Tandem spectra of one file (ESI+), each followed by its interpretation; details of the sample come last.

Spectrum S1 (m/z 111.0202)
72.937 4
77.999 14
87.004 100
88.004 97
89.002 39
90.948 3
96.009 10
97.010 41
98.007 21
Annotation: Unassigned. Observed at 6.0 min.

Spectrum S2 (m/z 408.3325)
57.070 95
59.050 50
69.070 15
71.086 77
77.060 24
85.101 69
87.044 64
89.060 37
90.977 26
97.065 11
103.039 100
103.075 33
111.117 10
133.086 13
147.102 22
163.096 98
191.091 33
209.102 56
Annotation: Likely formula C21H42O6 ([M+NH4]+, ion C21H46NO6+). Likely class: Carboxylic acids and derivatives. Observed at 6.1 min.
Peak assignments: m/z 57.070 C4H9+ | m/z 59.050 C3H7O+ | m/z 69.070 C5H9+ | m/z 71.086 C5H11+ | m/z 77.060 C3H9O2+ | m/z 85.101 C6H13+ | m/z 87.044 C4H7O2+ | m/z 97.065 C6H9O+ | m/z 103.039 C4H7O3+ | m/z 103.075 C5H11O2+ | m/z 111.117 C8H15+ | m/z 147.102 C7H15O3+ | m/z 163.096 C7H15O4+ | m/z 191.091 C8H15O5+ | m/z 209.102 C8H17O6+ (C13H29N lost)
Candidates for C21H42O6 [M+NH4]+, with the chance of each: 0.30 2-[2-[2-(2-tridecoxyethoxy)ethoxy]ethoxy]acetic acid, CCCCCCCCCCCCCOCCOCCOCCOCC(=O)O | 0.70 other

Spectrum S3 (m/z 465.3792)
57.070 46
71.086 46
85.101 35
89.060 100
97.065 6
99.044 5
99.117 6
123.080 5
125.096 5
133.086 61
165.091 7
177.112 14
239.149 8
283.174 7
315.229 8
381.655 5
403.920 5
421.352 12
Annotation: Likely formula C25H52O7 ([M+H]+, ion C25H53O7+). Likely class: Organooxygen compounds. Observed at 6.1 min.
Peak assignments: m/z 57.070 C4H9+ | m/z 71.086 C5H11+ | m/z 85.101 C6H13+ | m/z 97.065 C6H9O+ | m/z 99.044 C5H7O2+ | m/z 99.117 C7H15+ | m/z 123.080 C8H11O+ | m/z 125.096 C8H13O+ | m/z 165.091 C10H13O2+ | m/z 239.149 C10H23O6+ | m/z 421.352 C23H49O6+ (C2H4O lost)
Candidates for C25H52O7 [M+H]+, with the chance of each: 0.30 CCCCCCCCCCCCCOCCOCCOCCOCCOCCOCCO | 0.12 CC(C)CCCCCCCCCCOCCOCCOCCOCCOCCOCCO | 0.58 other

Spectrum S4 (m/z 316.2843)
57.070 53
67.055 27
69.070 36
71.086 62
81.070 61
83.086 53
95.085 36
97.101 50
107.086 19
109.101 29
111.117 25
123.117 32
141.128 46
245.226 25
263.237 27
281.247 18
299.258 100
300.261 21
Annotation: The ion is C18H38NO3+. Likely class: Fatty Acyls. Observed at 6.1 min.
Peak assignments: m/z 57.070 C4H9+ | m/z 67.055 C5H7+ | m/z 69.070 C5H9+ | m/z 71.086 C5H11+ | m/z 81.070 C6H9+ | m/z 83.086 C6H11+ | m/z 95.085 C7H11+ | m/z 97.101 C7H13+ | m/z 107.086 C8H11+ | m/z 109.101 C8H13+ | m/z 111.117 C8H15+ | m/z 123.117 C9H15+ (C9H23NO3 lost) | m/z 141.128 C9H17O+ (C9H21NO2 lost) | m/z 245.226 C18H29+ (H9NO3 lost) | m/z 263.237 C18H31O+ (2 H2O + NH3 lost) | m/z 281.247 C18H33O2+ (H2O + NH3 lost) | m/z 299.258 C18H35O3+ (NH3 lost)

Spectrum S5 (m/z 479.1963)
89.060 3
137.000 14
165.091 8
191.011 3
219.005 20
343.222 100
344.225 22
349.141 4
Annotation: No confident match or formula. Observed at 6.1 min.

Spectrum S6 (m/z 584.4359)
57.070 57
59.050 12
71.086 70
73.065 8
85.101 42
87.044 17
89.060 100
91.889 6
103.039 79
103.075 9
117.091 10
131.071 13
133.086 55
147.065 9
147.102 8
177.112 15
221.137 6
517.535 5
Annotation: Likely formula C29H58O10 ([M+NH4]+, ion C29H62NO10+). Likely class: Carboxylic acids and derivatives. Observed at 6.1 min.
Peak assignments: m/z 57.070 C4H9+ | m/z 59.050 C3H7O+ | m/z 71.086 C5H11+ | m/z 73.065 C4H9O+ | m/z 85.101 C6H13+ | m/z 87.044 C4H7O2+ | m/z 89.060 C4H9O2+ | m/z 103.039 C4H7O3+ | m/z 103.075 C5H11O2+ | m/z 117.091 C6H13O2+ | m/z 131.071 C6H11O3+ | m/z 133.086 C6H13O3+ | m/z 147.065 C6H11O4+ | m/z 147.102 C7H15O3+ | m/z 177.112 C8H17O4+
Candidates for C29H58O10 [M+NH4]+, with the chance of each: 0.50 CCCCCCCCCCCCCOCCOCCOCCOCCOCCOCCOCCOCC(=O)O | 0.50 other

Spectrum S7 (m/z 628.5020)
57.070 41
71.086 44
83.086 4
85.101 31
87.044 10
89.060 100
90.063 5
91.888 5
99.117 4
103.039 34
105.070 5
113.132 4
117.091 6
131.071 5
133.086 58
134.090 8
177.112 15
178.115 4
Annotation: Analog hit: Polidocanol | CCCCCCCCCCCCOCCOCCOCCOCCOCCOCCOCCOCCOCCO | [M+NH4]+ | delta +28.0313 | +C2H4. So [M+NH4]+ of C32H66O10. The scaffold is a hypothesis. Observed at 6.2 min.
Peak assignments: m/z 57.070 C4H9+ | m/z 71.086 C5H11+ | m/z 83.086 C6H11+ | m/z 85.101 C6H13+ | m/z 87.044 C4H7O2+ | m/z 89.060 C4H9O2+ | m/z 99.117 C7H15+ | m/z 113.132 C8H17+ | m/z 117.091 C6H13O2+ | m/z 131.071 C6H11O3+ | m/z 133.086 C6H13O3+ | m/z 177.112 C8H17O4+

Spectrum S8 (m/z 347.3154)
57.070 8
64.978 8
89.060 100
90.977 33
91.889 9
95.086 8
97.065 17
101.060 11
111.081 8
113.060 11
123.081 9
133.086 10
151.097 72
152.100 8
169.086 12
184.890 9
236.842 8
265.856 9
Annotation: Likely formula C20H42O4 ([M+H]+, ion C20H43O4+). Likely class: Organooxygen compounds. Observed at 6.7 min.
Peak assignments: m/z 57.070 C4H9+ | m/z 95.086 C7H11+ | m/z 97.065 C6H9O+ | m/z 101.060 C5H9O2+ | m/z 111.081 C7H11O+ | m/z 113.060 C6H9O2+ | m/z 123.081 C8H11O+ | m/z 151.097 C6H15O4+ (C14H28 lost)
Candidates for C20H42O4 [M+H]+, with the chance of each: 0.43 2-[2-(2-tetradecoxyethoxy)ethoxy]ethanol, CCCCCCCCCCCCCCOCCOCCOCCO | 0.04 2-[2-(2-tetradecan-2-yloxyethoxy)ethoxy]ethanol, CCCCCCCCCCCCC(C)OCCOCCOCCO | 0.03 2-[2-(2-tetradecan-7-yloxyethoxy)ethoxy]ethanol, CCCCCCCC(CCCCCC)OCCOCCOCCO | 0.50 other

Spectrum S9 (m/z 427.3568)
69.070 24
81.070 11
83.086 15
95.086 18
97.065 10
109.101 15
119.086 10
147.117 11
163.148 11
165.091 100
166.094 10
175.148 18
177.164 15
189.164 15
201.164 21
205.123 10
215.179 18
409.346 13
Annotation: Tentative composition C29H47O2+. Observed at 6.8 min.
Peak assignments: m/z 69.070 C5H9+ | m/z 81.070 C6H9+ | m/z 83.086 C6H11+ | m/z 95.086 C7H11+ | m/z 97.065 C6H9O+ | m/z 109.101 C8H13+ | m/z 119.086 C9H11+ | m/z 147.117 C11H15+ | m/z 163.148 C12H19+ | m/z 165.091 C10H13O2+ | m/z 175.148 C13H19+ | m/z 177.164 C13H21+ | m/z 189.164 C14H21+ | m/z 201.164 C15H21+ | m/z 205.123 C13H17O2+ | m/z 215.179 C16H23+ | m/z 409.346 C29H45O+ (H2O lost)
Candidates for C29H46O2 [M+H]+, with the chance of each: 0.44 CC(C)=CCCC(C)=CCCC(C)CCCC1(C)CCc2c(C)c(O)c(C)c(C)c2O1 | 0.56 other

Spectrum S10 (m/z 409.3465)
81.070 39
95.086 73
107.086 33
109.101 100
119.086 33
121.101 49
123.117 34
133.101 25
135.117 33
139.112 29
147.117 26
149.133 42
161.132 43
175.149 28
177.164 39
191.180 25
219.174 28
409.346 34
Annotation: The ion is C29H45O+. Observed at 6.8 min.
Peak assignments: m/z 81.070 C6H9+ | m/z 95.086 C7H11+ | m/z 107.086 C8H11+ | m/z 109.101 C8H13+ | m/z 119.086 C9H11+ | m/z 121.101 C9H13+ | m/z 123.117 C9H15+ | m/z 133.101 C10H13+ | m/z 135.117 C10H15+ | m/z 139.112 C9H15O+ | m/z 147.117 C11H15+ | m/z 149.133 C11H17+ | m/z 161.132 C12H17+ | m/z 175.149 C13H19+ | m/z 177.164 C13H21+ | m/z 191.180 C14H23+ | m/z 219.174 C15H23O+ (C14H22 lost) | m/z 409.346 C29H45O+ precursor

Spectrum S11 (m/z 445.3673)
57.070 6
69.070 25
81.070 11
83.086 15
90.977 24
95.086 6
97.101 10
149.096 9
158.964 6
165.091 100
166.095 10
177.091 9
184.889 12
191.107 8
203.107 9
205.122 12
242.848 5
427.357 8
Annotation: The ion is C29H49O3+. Likely class: Prenol lipids. Observed at 6.8 min.
Peak assignments: m/z 57.070 C4H9+ | m/z 69.070 C5H9+ | m/z 81.070 C6H9+ | m/z 83.086 C6H11+ | m/z 95.086 C7H11+ | m/z 97.101 C7H13+ | m/z 149.096 C10H13O+ | m/z 165.091 C10H13O2+ | m/z 177.091 C11H13O2+ | m/z 191.107 C12H15O2+ | m/z 203.107 C13H15O2+ | m/z 205.122 C13H17O2+ | m/z 427.357 C29H47O2+ (H2O lost)
